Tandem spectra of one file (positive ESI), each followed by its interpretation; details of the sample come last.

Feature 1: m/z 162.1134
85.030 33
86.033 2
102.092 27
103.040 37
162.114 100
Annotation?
The ion is C7H16NO3+. Confidence 1.00. Elutes at 17 s.
Fragment ions: 85.030: C4H5O2+ | 102.092: C5H12NO+ | 103.040: C4H7O3+ | 162.114: C7H16NO3+ precursor

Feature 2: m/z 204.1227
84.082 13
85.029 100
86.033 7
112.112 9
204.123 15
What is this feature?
The ion is C9H18NO4+. Confidence 1.00. Elutes at 21 s.
Fragment ions: 84.082: C5H10N+ | 85.029: C4H5O2+ | 112.112: C7H14N+ | 204.123: C9H18NO4+ precursor

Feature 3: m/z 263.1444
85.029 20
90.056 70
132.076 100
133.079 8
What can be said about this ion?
The ion is C8H19N6O4+. Confidence 1.00. Elutes at 22 s.
Fragment ions: 85.029: C4H5O2+ | 90.056: C3H8NO2+

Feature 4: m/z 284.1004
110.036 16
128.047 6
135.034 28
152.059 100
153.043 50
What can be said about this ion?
Likely formula C10H13N5O5 ([M+H]+, ion C10H14N5O5+). Confidence 0.97. Elutes at 38 s.
Chance of each structure for C10H13N5O5 [M+H]+: Guanosine, Nc1nc2c(ncn2C2OC(CO)C(O)C2O)c(=O)[nH]1: 42% | something else: 58%
Fragment ions: 110.036: C4H4N3O+ | 128.047: C4H6N3O2+ | 152.059: C5H6N5O+ | 153.043: C5H5N4O2+

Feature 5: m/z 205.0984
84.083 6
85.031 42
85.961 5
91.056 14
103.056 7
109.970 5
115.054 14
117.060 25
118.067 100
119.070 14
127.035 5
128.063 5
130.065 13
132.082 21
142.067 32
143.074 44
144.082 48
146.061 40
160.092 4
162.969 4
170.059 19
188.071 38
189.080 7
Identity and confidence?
The ion is C11H13N2O2+. Confidence 0.92. Elutes at 50 s.
Chance of each structure for C11H12N2O2 [M+H]+: Tryptophan, NC(Cc1c[nH]c2ccccc12)C(=O)O: 22% | something else: 78%
Fragment ions: 84.083: C5H10N+ | 85.031: C4H5O2+ | 91.056: C7H7+ | 103.056: C8H7+ | 115.054: C9H7+ | 118.067: C8H8N+ | 130.065: C9H8N+ | 132.082: C9H10N+ | 142.067: C10H8N+ | 144.082: C10H10N+ | 146.061: C9H8NO+ | 188.071: C11H10NO2+

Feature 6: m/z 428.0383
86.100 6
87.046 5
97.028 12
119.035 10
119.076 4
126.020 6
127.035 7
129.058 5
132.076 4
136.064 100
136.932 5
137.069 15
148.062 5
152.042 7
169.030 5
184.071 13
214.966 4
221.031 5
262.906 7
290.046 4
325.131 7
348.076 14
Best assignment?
[M+H]+ of C10H15N5O10P2: Adenosine 5'-diphosphate, Nc1ncnc2c1ncn2C1OC(COP(=O)(O)OP(=O)(O)O)C(O)C1O, or an isomer much like it. Confidence 0.93. Elutes at 59 s.
Chance of each structure for C10H15N5O10P2 [M+H]+: Adenosine 5'-diphosphate, Nc1ncnc2c1ncn2C1OC(COP(=O)(O)OP(=O)(O)O)C(O)C1O: 46% | Adenosine 3',5'-diphosphate, Nc1ncnc2c1ncn2C1OC(COP(=O)(O)O)C(OP(=O)(O)O)C1O: 18% | Nc1ncnc2c1ncn2C1OC(COP(=O)(O)O)C(O)(P(=O)(O)O)C1O: 5% | adenosine-2'-5'-diphosphate, Nc1ncnc2c1ncn2C1OC(COP(=O)(O)O)C(O)C1OP(=O)(O)O: 4% | N=c1ncn(P(=O)(O)O)c2c1ncn2C1OC(COP(=O)(O)O)C(O)C1O: 3% | something else: 24%
Fragment ions: 87.046: C4H7O2+ | 126.020: C5H4NO3+ | 348.076: C10H15N5O7P+

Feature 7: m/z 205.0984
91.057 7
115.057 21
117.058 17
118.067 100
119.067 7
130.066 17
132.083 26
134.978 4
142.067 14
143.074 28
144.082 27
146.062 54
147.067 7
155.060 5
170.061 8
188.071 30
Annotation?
The ion is C11H13N2O2+. Class: Indoles and derivatives. Confidence 0.92. Elutes at 82 s.
Chance of each structure for C11H12N2O2 [M+H]+: Tryptophan, NC(Cc1c[nH]c2ccccc12)C(=O)O: 23% | something else: 77%
Fragment ions: 115.057: C9H7+ | 118.067: C8H8N+ | 130.066: C9H8N+ | 132.083: C9H10N+ | 142.067: C10H8N+ | 144.082: C10H10N+ | 146.062: C9H8NO+ | 170.061: C11H8NO+ | 188.071: C11H10NO2+

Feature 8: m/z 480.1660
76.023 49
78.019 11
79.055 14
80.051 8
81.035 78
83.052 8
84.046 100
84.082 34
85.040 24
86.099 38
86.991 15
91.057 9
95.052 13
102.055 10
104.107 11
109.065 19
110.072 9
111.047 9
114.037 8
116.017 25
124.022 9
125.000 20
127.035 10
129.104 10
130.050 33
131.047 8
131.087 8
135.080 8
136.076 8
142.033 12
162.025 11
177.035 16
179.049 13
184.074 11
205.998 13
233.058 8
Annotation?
The ion is C18H30N3O10S+. Confidence 0.92. Elutes at 132 s.
Fragment ions: 76.023: C2H6NS+ | 78.019: CH4NO3+ | 79.055: C6H7+ | 80.051: C5H6N+ | 81.035: C5H5O+ | 83.052: C5H7O+ | 84.046: C4H6NO+ | 84.082: C5H10N+ | 85.040: C3H5N2O+ | 86.099: C5H12N+ | 86.991: C3H3OS+ | 95.052: C6H7O+ | 102.055: C4H8NO2+ | 104.107: C5H14NO+ | 110.072: C5H8N3+ | 111.047: C6H7O2+ | 114.037: C5H8NS+ | 116.017: C4H6NOS+ | 124.022: C6H6NS+ | 125.000: C4HN2O3+ | 129.104: C6H13N2O+ | 130.050: C5H8NO3+ | 131.047: C4H7N2O3+ | 131.087: C10H11+ | 136.076: C8H10NO+ | 142.033: C6H8NOS+ | 162.025: C5H8NO3S+ | 184.074: C7H10N3O3+ | 205.998: C2H8NO8S+ | 233.058: C11H9N2O4+

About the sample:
Organism or sample type: Mus musculus
MS platform: maXis
Material: heart tissue
Health: uninfected control
Data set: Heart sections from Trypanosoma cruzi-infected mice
